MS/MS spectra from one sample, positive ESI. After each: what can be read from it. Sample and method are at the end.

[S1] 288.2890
strong (>30%): 118.123 288.289 [C17H38NO2+ (precursor)] 83.086 [C6H11+] 106.086
medium (5-30%): 270.242 100.112 55.055 [C4H7+] 88.076 242.137 242.908 84.003 157.811
Annotation?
The ion is C17H38NO2+. (p = 1.00). Retention 5.1 min.

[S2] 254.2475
strong (>30%): 254.248 [C16H32NO+ (precursor)]
medium (5-30%): 100.076 [C5H10NO+ loss of C11H22] 86.060 [C4H8NO+ loss of C12H24] 83.085 [C6H11+ loss of C10H21NO]
weak (<5%): 57.070 [C4H9+ loss of C12H23NO] 148.913 114.045 53.907
Which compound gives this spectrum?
The ion is C16H32NO+. (p = 0.99). Retention 5.2 min.

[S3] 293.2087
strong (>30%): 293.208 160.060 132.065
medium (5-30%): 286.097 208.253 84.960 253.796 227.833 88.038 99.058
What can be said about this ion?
Unknown. Retention 5.5 min.

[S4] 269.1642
strong (>30%): 148.076 [C9H10NO+ from *C(=O)N(CC)c1ccccc1] 120.044 [C7H6NO+ loss of C10H15N]
medium (5-30%): 269.165 [C17H21N2O+ (precursor)]
weak (<5%): 121.047 258.169 210.841 154.185 69.070 132.863 177.140 217.767 80.049
What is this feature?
1,3-diethyldiphenylurea, CCN(C(=O)N(CC)c1ccccc1)c1ccccc1; C17H20N2O, [M+H]+. No standard was run. Likely class: Benzene and substituted derivatives. (p = 0.93). Retention 5.9 min.
Structure candidates for C17H20N2O [M+H]+, most likely first: 1,3-diethyldiphenylurea, CCN(C(=O)N(CC)c1ccccc1)c1ccccc1, p=93%; other, p=7%

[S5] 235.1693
strong (>30%): 235.169 [C15H23O2+ (precursor)] 179.106 [C11H15O2+ loss of C4H8]
medium (5-30%): 57.070 [C4H9+ loss of C11H14O2] 211.941
weak (<5%): 188.926 215.807 65.033
Identity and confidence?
Likely formula C15H22O2 ([M+H]+, ion C15H23O2+). (p = 0.95). Retention 6.3 min.
Structure candidates for C15H22O2 [M+H]+, most likely first: 3,5-Ditert-butyl-4-hydroxybenzaldehyde, CC(C)(C)c1cc(C=O)cc(C(C)(C)C)c1O, p=46%; 3,5-Di-tert-butylsalicylaldehyde, CC(C)(C)c1cc(C=O)c(O)c(C(C)(C)C)c1, p=7%; 1-(4-butoxyphenyl)pentan-1-one, CCCCOc1ccc(C(=O)CCCC)cc1, p=6%; other, p=41%

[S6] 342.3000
strong (>30%): 86.096 [C5H12N+] 132.102 [C6H14NO2+] 112.099 302.019
medium (5-30%): 90.948 70.065 [C4H8N+]
weak (<5%): 72.937 174.009 301.146 71.086 [C5H11+] 114.935 320.949 243.003 157.924 130.134 72.081 57.070
Best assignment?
Likely formula C20H39NO3 ([M+H]+, ion C20H40NO3+). Likely class: Carboxylic acids and derivatives. (p = 0.99). Retention 7.5 min.
Structure candidates for C20H39NO3 [M+H]+, most likely first: Leu-C14:0, CCCCCCCCCCCCCC(=O)NC(CC(C)C)C(=O)O, p=26%; other, p=74%

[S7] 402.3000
strong (>30%): 116.071 [C5H10NO2+] 70.065 [C4H8N+]
medium (5-30%): 402.299 [C25H40NO3+ (precursor)] 69.034 [C4H5O+] 129.054 [C6H9O3+] 95.085 [C7H11+]
weak (<5%): 132.993 203.179 [C15H23+ loss of C10H17NO3] 223.762 74.966 57.070 69.070 133.102 85.102 68.027
What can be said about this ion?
The ion is C25H40NO3+. (p = 0.98). Retention 7.5 min.

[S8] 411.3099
strong (>30%): 129.055 [C6H9O3+] 69.034 [C4H5O+]
medium (5-30%): 81.034 [C5H5O+] 83.049 [C5H7O+] 99.044 [C5H7O2+] 354.258 411.307 [C24H43O5+ (precursor)] 67.054 [C5H7+] 104.932 57.034 [C3H5O+]
Best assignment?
The ion is C24H43O5+. (p = 0.93). Retention 7.6 min.
Structure candidates, most likely first: Sorbitan monooleate, CCCCCCCCC=CCCCCCCCC(=O)OCC(O)C1OCC(O)C1O as [M+H-H2O]+, p=30%; CCCCCCCCC=CCCCCCCCC(=O)OC1COC2C(O)COC12 as [M+H]+, p=15%; CCCCCCCCC=CCCCCCCCC(=O)OC(CO)C1OCC(O)C1O as [M+H-H2O]+, p=4%; other, p=51%

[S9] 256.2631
strong (>30%): 256.263 [C16H34NO+ (precursor)]
medium (5-30%): 88.076 [C4H10NO+ loss of C12H24] 102.091 [C5H12NO+ loss of C11H22] 57.070 [C4H9+ loss of C12H25NO]
weak (<5%): 74.060 [C3H8NO+ loss of C13H26] 116.107 [C6H14NO+ loss of C10H20] 71.086 [C5H11+ loss of C11H23NO] 69.070 [C5H9+ loss of C11H25NO] 71.049 [C4H7O+ loss of C12H27N] 75.084 69.076 75.996
Which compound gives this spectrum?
[M+H]+ of Palmitamide (C16H33NO); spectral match. O=C(N)CCCCCCCCCCCCCCC Lipid shorthand: FA 16:0 amide. Chain isomers are possible. Retention 7.6 min.

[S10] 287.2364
strong (>30%): 287.236 [C20H31O+ (precursor)] 269.226 [C20H29+ loss of H2O] 131.085 [C10H11+ loss of C10H20O] 105.070 [C8H9+ loss of C12H22O]
medium (5-30%): 117.070 [C9H9+ loss of C11H22O] 171.117 [C13H15+ loss of C7H16O] 185.133 [C14H17+ loss of C6H14O] 157.101 [C12H13+ loss of C8H18O] 243.211 [C18H27+ loss of C2H4O] 161.095 [C11H13O+ loss of C9H18] 175.112 [C12H15O+ loss of C8H16] 71.086 [C5H11+] 145.101 [C11H13+ loss of C9H18O] 85.101 [C6H13+] 135.118 [C10H15+ loss of C10H16O] 129.070 [C10H9+ loss of C10H22O] 57.070 [C4H9+] 213.163 [C16H21+ loss of C4H10O]
weak (<5%): 203.181 95.086 [C7H11+ loss of C13H20O] 232.958 81.070 [C6H9+]
Best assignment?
The ion is C20H31O+. (p = 1.00). Retention 7.9 min.

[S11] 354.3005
strong (>30%): 116.071 [C5H10NO2+] 70.065 [C4H8N+]
medium (5-30%): 83.086 [C6H11+] 97.101 [C7H13+] 69.070 [C5H9+] 95.086 [C7H11+] 81.070 [C6H9+] 57.070 [C4H9+] 71.086 [C5H11+] 111.117 [C8H15+] 85.101 [C6H13+] 109.101 [C8H13+] 319.299 354.300 [C21H40NO3+ (precursor)] 55.055 [C4H7+]
weak (<5%): 67.054 [C5H7+] 123.117 [C9H15+] 301.288 125.132 121.101 149.133 117.073
Identity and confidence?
The ion is C21H40NO3+. Likely class: Carboxylic acids and derivatives. (p = 1.00). Retention 7.9 min.

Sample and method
Species: Rattus norvegicus
Acquired on: Q Exactive
Preparation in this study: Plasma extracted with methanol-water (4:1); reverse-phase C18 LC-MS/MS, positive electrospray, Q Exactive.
Treatment: prebiotic diet
Light cycle: normal light-dark
Material: blood plasma
Method: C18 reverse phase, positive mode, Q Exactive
Latitude and longitude as deposited: 40.10 N, 102.50 W
Extract: methanol-water (4:1)
Strain: Sprague-Dawley
Time: day 60
Dataset: ONR Primary - Rat - plasma
